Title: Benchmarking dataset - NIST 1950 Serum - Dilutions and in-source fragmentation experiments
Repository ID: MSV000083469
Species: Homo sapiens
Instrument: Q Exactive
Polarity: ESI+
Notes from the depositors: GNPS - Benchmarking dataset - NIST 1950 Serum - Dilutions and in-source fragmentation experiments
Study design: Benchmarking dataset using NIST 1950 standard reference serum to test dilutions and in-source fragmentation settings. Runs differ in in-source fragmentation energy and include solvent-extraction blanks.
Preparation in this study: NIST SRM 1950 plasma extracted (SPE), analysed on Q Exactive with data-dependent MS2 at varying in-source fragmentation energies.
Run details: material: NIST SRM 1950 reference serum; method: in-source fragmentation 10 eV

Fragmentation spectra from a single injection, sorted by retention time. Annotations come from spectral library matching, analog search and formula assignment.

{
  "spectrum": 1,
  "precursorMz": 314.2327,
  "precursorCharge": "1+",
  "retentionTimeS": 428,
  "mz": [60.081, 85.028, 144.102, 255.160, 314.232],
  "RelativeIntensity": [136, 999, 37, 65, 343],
  "ann": ["C3H10N+", "C4H5O2+", "", "C14H23O4+ (C3H9N lost)", "C17H32NO4+ precursor"]
}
[M+H]+ of CAR 10:1, C17H31NO4 (rule-based lipid annotation).

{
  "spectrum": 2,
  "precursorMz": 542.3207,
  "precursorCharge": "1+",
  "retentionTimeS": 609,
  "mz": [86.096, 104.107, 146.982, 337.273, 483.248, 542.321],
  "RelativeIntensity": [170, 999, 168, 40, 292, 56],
  "ann": ["C5H12N+", "C5H14NO+", "C2H5NaO4P+", "C21H37O3+", "C23H41NaO7P+ (C3H9N lost)", "C26H50NNaO7P+ precursor"]
}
C26H50NNaO7P+; most likely C26H50NO7P as [M+Na]+. No structure assigned.

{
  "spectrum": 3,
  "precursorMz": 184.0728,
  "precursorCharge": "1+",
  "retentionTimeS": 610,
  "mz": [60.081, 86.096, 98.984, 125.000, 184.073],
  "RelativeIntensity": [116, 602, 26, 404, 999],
  "ann": ["C3H10N+", "C5H12N+ (H3PO4 lost)", "H4O4P+ (C5H11N lost)", "C2H6O4P+ (C3H9N lost)", "C5H15NO4P+ precursor"]
}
Ion formula C5H15NO4P+; adduct and structure open.

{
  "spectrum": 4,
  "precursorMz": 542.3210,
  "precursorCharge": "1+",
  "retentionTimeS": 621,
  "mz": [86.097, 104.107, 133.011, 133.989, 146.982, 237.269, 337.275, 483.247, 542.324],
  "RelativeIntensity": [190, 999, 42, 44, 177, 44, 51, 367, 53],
  "ann": ["C5H12N+", "C5H14NO+", "", "", "C2H5NaO4P+", "", "C21H37O3+", "C23H41NaO7P+ (C3H9N lost)", "C26H50NNaO7P+ precursor"]
}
C26H50NNaO7P+; most likely C26H50NO7P as [M+Na]+. No structure assigned. Class: Glycerophospholipids.

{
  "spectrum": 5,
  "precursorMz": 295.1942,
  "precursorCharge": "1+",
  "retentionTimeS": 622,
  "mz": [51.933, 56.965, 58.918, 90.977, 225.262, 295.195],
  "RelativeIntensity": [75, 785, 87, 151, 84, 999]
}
Unknown.

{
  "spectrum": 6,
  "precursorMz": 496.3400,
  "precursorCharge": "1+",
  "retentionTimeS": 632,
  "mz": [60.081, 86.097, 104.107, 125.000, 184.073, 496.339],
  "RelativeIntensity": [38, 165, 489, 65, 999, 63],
  "ann": ["", "C5H12N+", "C5H14NO+", "C2H6O4P+", "C5H15NO4P+", "C24H51NO7P+ precursor"]
}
LPC 16:0, C24H50NO7P, [M+H]+; lysophosphatidylcholine by its class-specific fragments. Branching and the place of the chain on the backbone are not determined.

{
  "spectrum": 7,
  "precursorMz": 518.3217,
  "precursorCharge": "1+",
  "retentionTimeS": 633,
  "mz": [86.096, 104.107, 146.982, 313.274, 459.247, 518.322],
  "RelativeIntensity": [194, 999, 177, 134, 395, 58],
  "ann": ["C5H12N+", "C5H14NO+", "C2H5NaO4P+", "C19H37O3+", "C21H41NaO7P+ (C3H9N lost)", "C24H50NNaO7P+ precursor"]
}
C24H50NO7P, seen as [M+Na]+: LPC 16:0.

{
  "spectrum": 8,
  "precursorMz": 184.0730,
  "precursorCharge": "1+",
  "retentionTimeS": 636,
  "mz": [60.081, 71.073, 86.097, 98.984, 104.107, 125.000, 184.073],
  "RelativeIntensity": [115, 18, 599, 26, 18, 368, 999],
  "ann": ["C3H10N+", "", "C5H12N+ (H3PO4 lost)", "H4O4P+ (C5H11N lost)", "", "C2H6O4P+ (C3H9N lost)", "C5H15NO4P+ precursor"]
}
Ion formula C5H15NO4P+; adduct and structure open. May be an in-source fragment.

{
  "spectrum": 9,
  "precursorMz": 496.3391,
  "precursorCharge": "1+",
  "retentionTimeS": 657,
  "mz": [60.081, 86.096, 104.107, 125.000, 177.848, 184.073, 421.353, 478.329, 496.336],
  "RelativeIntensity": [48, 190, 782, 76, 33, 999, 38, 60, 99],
  "ann": ["C3H10N+", "C5H12N+", "C5H14NO+", "C2H6O4P+", "", "C5H15NO4P+", "", "C24H49NO6P+ (H2O lost)", "C24H51NO7P+ precursor"]
}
Lipid: LPC 16:0 (C24H50NO7P, [M+H]+). Branching and the place of the chain on the backbone are not determined.

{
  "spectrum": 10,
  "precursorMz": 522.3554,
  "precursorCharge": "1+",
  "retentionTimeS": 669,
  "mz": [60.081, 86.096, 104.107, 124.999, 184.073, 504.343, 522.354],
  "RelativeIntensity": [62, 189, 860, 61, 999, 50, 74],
  "ann": ["C3H10N+", "C5H12N+", "C5H14NO+", "C2H6O4P+", "C5H15NO4P+", "C26H51NO6P+ (H2O lost)", "C26H53NO7P+ precursor"]
}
[M+H]+ of LPC 18:1, C26H52NO7P (rule-based lipid annotation). The chain is known only by its carbons and double bonds.

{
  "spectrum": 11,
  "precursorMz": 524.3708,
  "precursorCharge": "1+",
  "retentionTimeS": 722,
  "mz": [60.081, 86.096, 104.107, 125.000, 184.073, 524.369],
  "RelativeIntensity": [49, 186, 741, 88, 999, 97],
  "ann": ["C3H10N+", "C5H12N+", "C5H14NO+", "C2H6O4P+", "C5H15NO4P+", "C26H55NO7P+ precursor"]
}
lysophosphatidylcholine; LPC 18:0; C26H54NO7P; [M+H]+.
